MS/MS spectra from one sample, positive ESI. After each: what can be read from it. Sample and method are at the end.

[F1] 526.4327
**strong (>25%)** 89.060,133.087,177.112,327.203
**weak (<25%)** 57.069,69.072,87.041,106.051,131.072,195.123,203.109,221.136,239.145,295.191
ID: C27H60NO8+; most likely C27H56O8 as [M+NH4]+. No structure assigned. Class: Organooxygen compounds. Estimated probability 0.97. Eluted at 1060 s.
Ranked candidates for C27H56O8 [M+NH4]+: CCCCCCCCCCCCCOCCOCCOCCOCCOCCOCCOCCO: 0.19 | CCCCCCCCCCCC(C)OCCOCCOCCOCCOCCOCCOCCO (in silico): 0.10 | something else: 0.71
Fragment ions: 57.069 = C4H9+ | 131.072 = C6H11O3+ | 195.123 = C8H19O5+ | 327.203 = C14H31O8+

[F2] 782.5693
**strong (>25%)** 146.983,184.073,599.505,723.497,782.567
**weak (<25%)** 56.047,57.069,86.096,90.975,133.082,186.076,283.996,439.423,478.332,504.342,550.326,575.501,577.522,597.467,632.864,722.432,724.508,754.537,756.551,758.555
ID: [M+Na]+ of PC 34:1, C42H82NO8P. Estimated probability 0.92. Eluted at 1041 s.
Fragment ions: 57.069 = C4H9+ | 86.096 = C5H12N+ | 146.983 = C2H5NaO4P+ | 478.332 = C24H49NO6P+ | 723.497 = C39H73NaO8P+ | 754.537 = C40H78NNaO8P+ | 782.567 = C42H82NNaO8P+ precursor

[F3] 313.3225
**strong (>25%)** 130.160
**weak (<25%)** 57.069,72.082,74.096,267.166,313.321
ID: C19H41N2O+; most likely C19H40N2O as [M+H]+. No structure assigned. Estimated probability 0.97. Eluted at 1066 s.
Ranked candidates for C19H40N2O [M+H]+: 1,1-dibutyl-3-decylurea, CCCCCCCCCCNC(=O)N(CCCC)CCCC: 0.28 | something else: 0.72
Fragment ions: 57.069 = C4H9+ | 72.082 = C4H10N+ | 74.096 = C4H12N+ | 130.160 = C8H20N+ | 313.321 = C19H41N2O+ precursor

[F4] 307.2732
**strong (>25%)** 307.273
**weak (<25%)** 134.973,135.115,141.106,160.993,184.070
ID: Unassigned. Eluted at 1019 s.

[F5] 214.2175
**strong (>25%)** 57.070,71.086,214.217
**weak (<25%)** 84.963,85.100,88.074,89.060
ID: The ion is C13H28NO+. Estimated probability 1.00. Eluted at 1005 s.
Fragment ions: 57.070 = C4H9+ | 71.086 = C5H11+ | 85.100 = C6H13+ | 214.217 = C13H28NO+ precursor

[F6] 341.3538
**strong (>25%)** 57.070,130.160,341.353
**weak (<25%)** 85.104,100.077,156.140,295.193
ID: C21H45N2O+; most likely C21H44N2O as [M+H]+. No structure assigned. Class: Organic carbonic acids and derivatives. Estimated probability 0.98. Eluted at 1036 s.
Ranked candidates for C21H44N2O [M+H]+: 1,1-dibutyl-3-dodecylurea, CCCCCCCCCCCCNC(=O)N(CCCC)CCCC: 0.48 | something else: 0.52
Fragment ions: 57.070 = C4H9+ | 100.077 = C5H10NO+ | 130.160 = C8H20N+ | 156.140 = C9H18NO+ | 341.353 = C21H45N2O+ precursor

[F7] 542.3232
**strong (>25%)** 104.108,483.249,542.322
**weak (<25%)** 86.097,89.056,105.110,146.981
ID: C26H50NNaO7P+; most likely C26H50NO7P as [M+Na]+. No structure assigned. Class: Glycerophospholipids. Estimated probability 0.98. Eluted at 1036 s.
Fragment ions: 86.097 = C5H12N+ | 104.108 = C5H14NO+ | 146.981 = C2H5NaO4P+ | 483.249 = C23H41NaO7P+ | 542.322 = C26H50NNaO7P+ precursor

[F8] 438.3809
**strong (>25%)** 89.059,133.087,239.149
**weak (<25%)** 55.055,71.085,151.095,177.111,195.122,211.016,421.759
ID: C23H52NO6+; most likely C23H48O6 as [M+NH4]+. No structure assigned. Class: Organooxygen compounds. Estimated probability 0.94. Eluted at 1059 s.
Ranked candidates for C23H48O6 [M+NH4]+: 2-[2-[2-[2-(2-tridecoxyethoxy)ethoxy]ethoxy]ethoxy]ethanol, CCCCCCCCCCCCCOCCOCCOCCOCCOCCO: 0.22 | CCCCCCCCCCCC(C)OCCOCCOCCOCCOCCO (in silico): 0.05 | something else: 0.73
Fragment ions: 55.055 = C4H7+ | 71.085 = C5H11+ | 195.122 = C8H19O5+ | 239.149 = C10H23O6+

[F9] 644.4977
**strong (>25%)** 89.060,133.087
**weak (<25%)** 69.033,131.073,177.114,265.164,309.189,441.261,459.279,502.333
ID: The ion is C32H70NO11+. Class: Organooxygen compounds. Estimated probability 0.96. Eluted at 1042 s.
Fragment ions: 69.033 = C4H5O+ | 89.060 = C4H9O2+ | 133.087 = C6H13O3+ | 265.164 = C12H25O6+ | 309.189 = C14H29O7+ | 459.279 = C20H43O11+

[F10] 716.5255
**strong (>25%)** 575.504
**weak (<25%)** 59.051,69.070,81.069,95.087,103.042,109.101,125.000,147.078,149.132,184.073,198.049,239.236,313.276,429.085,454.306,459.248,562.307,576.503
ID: The ion is C39H75NO8P+. Class: Glycerophospholipids. Estimated probability 0.99. Eluted at 1045 s.
Fragment ions: 69.070 = C5H9+ | 95.087 = C7H11+ | 109.101 = C8H13+ | 125.000 = C2H6O4P+ | 149.132 = C11H17+ | 184.073 = C5H15NO4P+ | 239.236 = C16H31O+ | 459.248 = C23H40O7P+ | 575.504 = C37H67O4+

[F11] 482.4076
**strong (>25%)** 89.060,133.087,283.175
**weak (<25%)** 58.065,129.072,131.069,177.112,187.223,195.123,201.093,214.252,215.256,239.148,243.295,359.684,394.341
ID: C25H56NO7+; most likely C25H52O7 as [M+NH4]+. No structure assigned. Class: Organooxygen compounds. Estimated probability 0.95. Eluted at 1060 s.
Ranked candidates for C25H52O7 [M+NH4]+: CCCCCCCCCCCCCOCCOCCOCCOCCOCCOCCO: 0.50 | something else: 0.50
Fragment ions: 131.069 = C6H11O3+ | 195.123 = C8H19O5+ | 214.252 = C14H32N+ | 239.148 = C10H23O6+ | 283.175 = C12H27O7+

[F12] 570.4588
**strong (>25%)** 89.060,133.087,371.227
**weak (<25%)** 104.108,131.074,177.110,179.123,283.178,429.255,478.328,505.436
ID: C29H64NO9+; most likely C29H60O9 as [M+NH4]+. No structure assigned. Estimated probability 0.92. Eluted at 1061 s.
Ranked candidates for C29H60O9 [M+NH4]+: CCCCCCCCCCCC(C)OCCOCCOCCOCCOCCOCCOCCOCCO: 0.26 | CCCCCCCCCCCCCOCCOCCOCCOCCOCCOCCOCCOCCO: 0.14 | CCCCCCCCCCC(CC)OCCOCCOCCOCCOCCOCCOCCOCCO (in silico): 0.04 | CCCCCCC(CCCCCC)OCCOCCOCCOCCOCCOCCOCCOCCO (in silico): 0.03 | something else: 0.53
Fragment ions: 89.060 = C4H9O2+ | 133.087 = C6H13O3+ | 371.227 = C16H35O9+

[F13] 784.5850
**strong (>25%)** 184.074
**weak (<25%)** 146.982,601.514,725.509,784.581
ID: [M+H]+ of PC 36:3, C44H82NO8P. Estimated probability 0.93. Eluted at 1058 s.
Fragment ions: 184.074 = C5H15NO4P+ | 725.509 = C41H74O8P+ | 784.581 = C44H83NO8P+ precursor

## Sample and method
Sample origin: Mus musculus
Instrument: 6545 Q-TOF LC/MS
Sample metadata: treatment: LPS, no vesicle treatment; latitude and longitude as deposited: 40.00 N, 83.02 W; health: ARDS (acute respiratory distress syndrome); material: bronchoalveolar lavage fluid; extract: chloroform-methanol-water (1:3:1)
Data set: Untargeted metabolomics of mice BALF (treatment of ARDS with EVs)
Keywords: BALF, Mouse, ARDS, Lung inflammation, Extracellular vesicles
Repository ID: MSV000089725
